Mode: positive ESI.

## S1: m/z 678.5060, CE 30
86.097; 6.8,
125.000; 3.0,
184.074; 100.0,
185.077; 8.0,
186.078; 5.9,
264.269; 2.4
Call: [M+H]+ of PC 28:0, C36H72NO8P (rule-based lipid annotation). RT = 2.5 min.
Assigned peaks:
- 86.097 C5H12N+
- 184.074 C5H15NO4P+

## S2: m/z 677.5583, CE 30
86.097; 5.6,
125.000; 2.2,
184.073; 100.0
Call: SM 32:0;O2, C37H77N2O6P, [M+H]+; sphingomyelin by its class-specific fragments. RT = 2.6 min.
Assigned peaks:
- 86.097 C5H12N+
- 184.073 C5H15NO4P+

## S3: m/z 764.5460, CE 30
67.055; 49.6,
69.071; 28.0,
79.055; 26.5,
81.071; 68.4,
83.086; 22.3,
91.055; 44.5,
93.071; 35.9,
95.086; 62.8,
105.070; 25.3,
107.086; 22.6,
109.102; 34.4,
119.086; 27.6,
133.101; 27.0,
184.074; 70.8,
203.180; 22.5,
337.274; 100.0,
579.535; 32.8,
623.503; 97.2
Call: Lipid: PS 34:0 (C40H78NO10P, [M+H]+). RT = 2.7 min.
Assigned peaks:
- 67.055 C5H7+
- 69.071 C5H9+
- 79.055 C6H7+
- 81.071 C6H9+
- 83.086 C6H11+
- 91.055 C7H7+
- 93.071 C7H9+
- 95.086 C7H11+
- 105.070 C8H9+
- 107.086 C8H11+
- 109.102 C8H13+
- 119.086 C9H11+
- 133.101 C10H13+
- 623.503 C34H72O7P+

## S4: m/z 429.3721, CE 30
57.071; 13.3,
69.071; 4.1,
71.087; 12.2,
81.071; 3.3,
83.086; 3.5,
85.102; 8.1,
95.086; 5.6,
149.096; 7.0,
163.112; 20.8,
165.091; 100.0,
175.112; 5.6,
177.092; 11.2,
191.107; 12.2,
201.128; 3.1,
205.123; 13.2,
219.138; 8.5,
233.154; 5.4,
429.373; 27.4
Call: Ion formula C29H49O2+; adduct and structure open. RT = 2.6 min.
Chance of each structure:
- Cc1c(C)c2c(c(C)c1O)C=CC(C)(CCCC(C)CCCC(C)CCCC(C)C)O2 as [M+H]+: 12%
- Tocopherylquinone, CC1=C(C)C(=O)C(CCC(C)(O)CCCC(C)CCCC(C)CCCC(C)C)=C(C)C1=O as [M+H-H2O]+: 9%
- Cc1c(C)c2c(c(C)c1O)CCC(C)(CCCC(C)CCCC(C)CCCC(C)(C)O)O2 as [M+H-H2O]+: 4%
- 13-hydroxy-alpha-tocopherol, Cc1c(C)c2c(c(C)c1O)CCC(C)(CCCC(C)CCCC(C)CCCC(C)CO)O2 as [M+H-H2O]+: 3%
- something else: 72%
Assigned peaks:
- 57.071 C4H9+
- 69.071 C5H9+
- 71.087 C5H11+
- 85.102 C6H13+
- 95.086 C7H11+
- 149.096 C10H13O+
- 163.112 C11H15O+
- 165.091 C10H13O2+
- 177.092 C11H13O2+
- 205.123 C13H17O2+
- 219.138 C14H19O2+
- 233.154 C15H21O2+
- 429.373 C29H49O2+ (precursor)

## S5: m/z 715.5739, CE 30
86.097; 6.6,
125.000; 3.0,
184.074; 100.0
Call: [M+H]+ of SM 35:2;O2, C40H79N2O6P (rule-based lipid annotation). RT = 2.6 min.
Assigned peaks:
- 86.097 C5H12N+
- 184.074 C5H15NO4P+

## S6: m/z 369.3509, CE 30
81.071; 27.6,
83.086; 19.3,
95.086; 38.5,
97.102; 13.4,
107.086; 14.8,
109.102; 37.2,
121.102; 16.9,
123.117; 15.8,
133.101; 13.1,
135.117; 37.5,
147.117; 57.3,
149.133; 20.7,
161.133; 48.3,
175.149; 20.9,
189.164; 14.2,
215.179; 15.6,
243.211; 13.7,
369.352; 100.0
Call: Ion formula C27H45+; adduct and structure open. Possibly formed in the source. RT = 2.7 min.
Assigned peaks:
- 81.071 C6H9+
- 83.086 C6H11+
- 95.086 C7H11+
- 97.102 C7H13+
- 107.086 C8H11+
- 109.102 C8H13+
- 121.102 C9H13+
- 123.117 C9H15+
- 133.101 C10H13+
- 135.117 C10H15+
- 147.117 C11H15+
- 149.133 C11H17+
- 161.133 C12H17+
- 175.149 C13H19+
- 189.164 C14H21+
- 243.211 C18H27+
- 369.352 C27H45+ (precursor)

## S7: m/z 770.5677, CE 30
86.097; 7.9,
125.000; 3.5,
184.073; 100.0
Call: C43H81NO8P+; most likely C43H80NO8P as [M+H]+. No structure assigned. RT = 2.7 min.
Assigned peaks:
- 86.097 C5H12N+
- 184.073 C5H15NO4P+

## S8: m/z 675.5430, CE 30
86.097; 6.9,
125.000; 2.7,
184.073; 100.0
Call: Fragments are those of a sphingomyelin. Mass fits SM 32:1;O2, C37H75N2O6P, as [M+H]+. RT = 2.5 min.
Assigned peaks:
- 86.097 C5H12N+

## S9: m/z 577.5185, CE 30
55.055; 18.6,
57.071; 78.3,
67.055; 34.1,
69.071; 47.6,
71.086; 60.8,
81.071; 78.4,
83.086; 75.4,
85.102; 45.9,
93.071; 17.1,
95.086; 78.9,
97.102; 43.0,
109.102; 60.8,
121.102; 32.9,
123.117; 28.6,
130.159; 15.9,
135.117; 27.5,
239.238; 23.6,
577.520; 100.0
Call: Ion formula C37H69O4+; adduct and structure open. RT = 2.6 min.
Assigned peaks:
- 55.055 C4H7+
- 57.071 C4H9+
- 67.055 C5H7+
- 69.071 C5H9+
- 71.086 C5H11+
- 81.071 C6H9+
- 83.086 C6H11+
- 85.102 C6H13+
- 93.071 C7H9+
- 95.086 C7H11+
- 97.102 C7H13+
- 109.102 C8H13+
- 121.102 C9H13+
- 123.117 C9H15+
- 135.117 C10H15+
- 239.238 C16H31O+
- 577.520 C37H69O4+ (precursor)

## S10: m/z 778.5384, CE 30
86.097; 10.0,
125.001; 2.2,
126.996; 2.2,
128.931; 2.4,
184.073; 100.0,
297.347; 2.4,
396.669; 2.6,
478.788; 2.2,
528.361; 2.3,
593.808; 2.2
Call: phosphatidylcholine; PC 36:6; C44H76NO8P; [M+H]+. RT = 2.6 min.
Assigned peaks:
- 86.097 C5H12N+
- 184.073 C5H15NO4P+

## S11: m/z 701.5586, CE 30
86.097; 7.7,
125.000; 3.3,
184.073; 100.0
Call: Fragments are those of a sphingomyelin. Mass fits SM 34:2;O2, C39H77N2O6P, as [M+H]+. RT = 2.5 min.
Assigned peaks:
- 86.097 C5H12N+
- 184.073 C5H15NO4P+

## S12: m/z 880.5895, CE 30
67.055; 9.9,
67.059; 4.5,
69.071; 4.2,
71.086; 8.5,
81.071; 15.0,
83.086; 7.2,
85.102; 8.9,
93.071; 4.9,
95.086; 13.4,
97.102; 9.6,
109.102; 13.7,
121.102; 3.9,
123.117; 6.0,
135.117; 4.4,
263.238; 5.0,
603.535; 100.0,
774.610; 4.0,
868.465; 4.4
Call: [M+NH4]+ of PI 36:2, C45H83O13P (rule-based lipid annotation). RT = 2.6 min.
Assigned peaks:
- 67.055 C5H7+
- 69.071 C5H9+
- 71.086 C5H11+
- 81.071 C6H9+
- 83.086 C6H11+
- 85.102 C6H13+
- 93.071 C7H9+
- 95.086 C7H11+
- 97.102 C7H13+
- 109.102 C8H13+
- 123.117 C9H15+
- 135.117 C10H15+
- 263.238 C18H31O+

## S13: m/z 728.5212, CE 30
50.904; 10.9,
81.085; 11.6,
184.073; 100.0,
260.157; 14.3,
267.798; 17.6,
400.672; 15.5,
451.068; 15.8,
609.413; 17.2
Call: [M+H]+ of PC 32:3, C40H74NO8P (rule-based lipid annotation). RT = 2.5 min.
Assigned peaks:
- 184.073 C9H12O4+•

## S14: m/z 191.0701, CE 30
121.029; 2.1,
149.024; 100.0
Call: Ion formula C11H11O3+; adduct and structure open. RT = 2.7 min.
Chance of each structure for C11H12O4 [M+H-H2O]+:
- 2-propoxycarbonylbenzoic acid, CCCOC(=O)c1ccccc1C(=O)O: 40%
- something else: 60%
Assigned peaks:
- 149.024 C8H5O3+ loss of C3H6

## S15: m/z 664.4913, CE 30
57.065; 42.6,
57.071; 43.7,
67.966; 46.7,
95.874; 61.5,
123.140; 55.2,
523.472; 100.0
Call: Level 3: PE 30:0 | C35H70NO8P | [M+H]+. RT = 2.7 min.
Assigned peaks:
- 57.071 C4H9+

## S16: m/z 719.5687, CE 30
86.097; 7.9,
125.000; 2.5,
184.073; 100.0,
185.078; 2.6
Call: C39H80N2O7P+; most likely C39H79N2O7P as [M+H]+. No structure assigned. RT = 2.6 min.
Assigned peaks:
- 86.097 C5H12N+
- 184.073 C5H15NO4P+

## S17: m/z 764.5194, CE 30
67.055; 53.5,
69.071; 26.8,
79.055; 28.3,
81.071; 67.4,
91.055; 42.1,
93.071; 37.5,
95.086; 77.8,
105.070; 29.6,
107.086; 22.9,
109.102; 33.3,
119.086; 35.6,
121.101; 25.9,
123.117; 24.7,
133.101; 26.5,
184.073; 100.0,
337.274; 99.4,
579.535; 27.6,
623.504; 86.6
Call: Ion formula C43H75NO8P+; adduct and structure open. RT = 2.7 min.
Assigned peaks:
- 67.055 C5H7+
- 69.071 C5H9+
- 79.055 C6H7+
- 81.071 C6H9+
- 91.055 C7H7+
- 93.071 C7H9+
- 95.086 C7H11+
- 105.070 C8H9+
- 107.086 C8H11+
- 109.102 C8H13+
- 119.086 C9H11+
- 121.101 C9H13+
- 123.117 C9H15+
- 133.101 C10H13+
- 184.073 C9H12O4+•

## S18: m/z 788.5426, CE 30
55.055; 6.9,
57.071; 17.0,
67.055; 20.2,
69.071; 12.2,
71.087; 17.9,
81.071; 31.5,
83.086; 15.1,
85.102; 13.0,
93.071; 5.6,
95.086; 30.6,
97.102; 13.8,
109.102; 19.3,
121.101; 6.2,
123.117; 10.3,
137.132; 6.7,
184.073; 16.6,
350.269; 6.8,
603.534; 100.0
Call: Lipid: PS 36:2 (C42H78NO10P, [M+H]+). RT = 2.6 min.
Assigned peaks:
- 55.055 C4H7+
- 57.071 C4H9+
- 67.055 C5H7+
- 69.071 C5H9+
- 71.087 C5H11+
- 81.071 C6H9+
- 83.086 C6H11+
- 85.102 C6H13+
- 93.071 C7H9+
- 95.086 C7H11+
- 97.102 C7H13+
- 109.102 C8H13+
- 121.101 C9H13+
- 123.117 C9H15+
- 137.132 C10H17+

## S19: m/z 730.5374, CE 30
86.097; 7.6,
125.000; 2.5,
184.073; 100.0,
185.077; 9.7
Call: Level 3: PC 32:2 | C40H76NO8P | [M+H]+. RT = 2.7 min.
Assigned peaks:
- 86.097 C5H12N+
- 184.073 C5H15NO4P+

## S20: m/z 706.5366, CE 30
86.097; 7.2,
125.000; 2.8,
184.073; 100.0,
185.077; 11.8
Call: Ion formula C38H77NO8P+; adduct and structure open. RT = 2.7 min.
Assigned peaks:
- 86.097 C5H12N+
- 184.073 C9H12O4+•

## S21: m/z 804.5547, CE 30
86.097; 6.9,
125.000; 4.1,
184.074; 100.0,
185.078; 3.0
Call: [M+H]+ of PC 38:7, C46H78NO8P (rule-based lipid annotation). RT = 2.6 min.
Assigned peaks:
- 86.097 C5H12N+
- 125.000 C2H6O4P+
- 184.074 C5H15NO4P+

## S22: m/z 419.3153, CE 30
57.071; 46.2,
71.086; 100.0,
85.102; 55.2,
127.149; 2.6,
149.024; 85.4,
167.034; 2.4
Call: Formula only (level 4): C26H42O4, [M+H]+. RT = 2.5 min.
Assigned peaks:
- 57.071 C4H9+
- 71.086 C5H11+
- 85.102 C6H13+
- 149.024 C8H5O3+

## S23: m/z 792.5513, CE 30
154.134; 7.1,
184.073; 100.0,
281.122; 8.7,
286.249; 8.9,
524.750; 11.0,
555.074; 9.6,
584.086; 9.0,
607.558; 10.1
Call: Ion formula C43H80NNaO8P+; adduct and structure open. Likely class: Glycerophospholipids. Another ion of the same compound would help confirm this. RT = 2.7 min.
Assigned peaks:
- 184.073 C9H12O4+•

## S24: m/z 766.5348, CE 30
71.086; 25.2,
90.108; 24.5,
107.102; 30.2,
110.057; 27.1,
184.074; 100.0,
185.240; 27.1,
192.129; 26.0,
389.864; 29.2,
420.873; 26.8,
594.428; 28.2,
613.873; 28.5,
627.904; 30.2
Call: The ion is best explained as C43H77NO8P+. RT = 2.6 min.
Assigned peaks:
- 71.086 C5H11+
- 184.074 C5H15NO4P+

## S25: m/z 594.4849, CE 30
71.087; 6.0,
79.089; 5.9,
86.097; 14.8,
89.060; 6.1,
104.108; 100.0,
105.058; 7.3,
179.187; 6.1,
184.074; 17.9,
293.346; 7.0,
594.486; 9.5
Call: Ion formula C32H69NO6P+; adduct and structure open. Likely class: Glycerophospholipids. RT = 2.6 min.
Assigned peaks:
- 71.087 C5H11+
- 86.097 C5H12N+
- 104.108 C5H14NO+
- 184.074 C5H15NO4P+
- 594.486 C32H69NO6P+ (precursor)

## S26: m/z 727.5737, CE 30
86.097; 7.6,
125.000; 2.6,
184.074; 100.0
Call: C41H80N2O6P+; most likely C41H79N2O6P as [M+H]+. No structure assigned. Likely class: Sphingolipids. RT = 2.6 min.
Assigned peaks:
- 86.097 C5H12N+
- 184.074 C5H15NO4P+

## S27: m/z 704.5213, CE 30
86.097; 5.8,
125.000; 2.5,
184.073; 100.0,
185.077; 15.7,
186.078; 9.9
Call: Level 3: PC 30:1 | C38H74NO8P | [M+H]+. Sum composition; the individual chains are not resolved. RT = 2.6 min.
Assigned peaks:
- 86.097 C5H12N+
- 184.073 C5H15NO4P+

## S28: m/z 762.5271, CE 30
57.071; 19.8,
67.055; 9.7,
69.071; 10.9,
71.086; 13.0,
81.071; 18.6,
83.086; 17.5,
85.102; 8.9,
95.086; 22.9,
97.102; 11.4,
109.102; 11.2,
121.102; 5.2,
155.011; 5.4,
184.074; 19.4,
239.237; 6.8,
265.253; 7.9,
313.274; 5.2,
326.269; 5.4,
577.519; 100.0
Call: PS 34:1, C40H76NO10P, [M+H]+; phosphatidylserine by its class-specific fragments. RT = 2.6 min.
Assigned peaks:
- 57.071 C4H9+
- 67.055 C5H7+
- 69.071 C5H9+
- 71.086 C5H11+
- 81.071 C6H9+
- 83.086 C6H11+
- 85.102 C6H13+
- 95.086 C7H11+
- 97.102 C7H13+
- 109.102 C8H13+
- 121.102 C9H13+
- 155.011 C3H8O5P+

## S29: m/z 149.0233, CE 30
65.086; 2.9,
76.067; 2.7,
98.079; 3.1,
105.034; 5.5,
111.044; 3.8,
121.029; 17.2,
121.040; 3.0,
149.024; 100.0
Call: Ion formula C8H5O3+; adduct and structure open. RT = 2.7 min.
Assigned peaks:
- 105.034 C7H5O+ loss of CO2
- 121.029 C7H5O2+ loss of CO
- 149.024 C8H5O3+ (precursor)

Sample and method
Source: Homo sapiens
MS platform: Thermo Q Exactive Orbitrap
Sample metadata: material: whole blood; extract: methanol; method: reversed-phase C18, positive mode; clinical group: healthy control; chromatography: Reversed phase; Phenomenex Kinetex C18 (30 x 2.1mm,1.7um); disease state: Healthy control
Title: Untargeted lipidomics characterization of blood samples from patients with maple syrup urine disease (MSUD) in comparison to healthy controls
